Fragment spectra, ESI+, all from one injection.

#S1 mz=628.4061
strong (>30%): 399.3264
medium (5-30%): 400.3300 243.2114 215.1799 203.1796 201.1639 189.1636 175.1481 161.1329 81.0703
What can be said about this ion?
C33H58NO10+; most likely C33H54O10 as [M+NH4]+. No structure assigned. Likely class: Steroids and steroid derivatives. Confidence 0.95. Retention time: 348 s.
Annotated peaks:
m/z 399.3264 C27H43O2+
m/z 243.2114 C18H27+
m/z 215.1799 C16H23+
m/z 203.1796 C15H23+
m/z 201.1639 C15H21+
m/z 189.1636 C14H21+
m/z 175.1481 C13H19+
m/z 161.1329 C12H17+
m/z 81.0703 C6H9+

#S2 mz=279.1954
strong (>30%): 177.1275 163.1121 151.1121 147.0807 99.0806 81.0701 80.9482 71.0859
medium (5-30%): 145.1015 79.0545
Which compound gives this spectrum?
The ion is C17H27O3+. Confidence 1.00. Retention time: 360 s.
Annotated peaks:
m/z 177.1275 C12H17O+
m/z 163.1121 C11H15O+
m/z 151.1121 C10H15O+
m/z 147.0807 C10H11O+
m/z 145.1015 C11H13+
m/z 99.0806 C6H11O+
m/z 81.0701 C6H9+
m/z 79.0545 C6H7+
m/z 71.0859 C5H11+

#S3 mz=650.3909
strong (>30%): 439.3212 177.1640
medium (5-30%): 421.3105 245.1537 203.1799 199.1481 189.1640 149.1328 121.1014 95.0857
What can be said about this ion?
C35H56NO10+; most likely C35H52O10 as [M+NH4]+. No structure assigned. Confidence 0.90. Retention time: 361 s.
Annotated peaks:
m/z 439.3212 C29H43O3+
m/z 421.3105 C29H41O2+
m/z 245.1537 C16H21O2+
m/z 203.1799 C15H23+
m/z 199.1481 C15H19+
m/z 189.1640 C14H21+
m/z 177.1640 C13H21+
m/z 149.1328 C11H17+
m/z 121.1014 C9H13+
m/z 95.0857 C7H11+
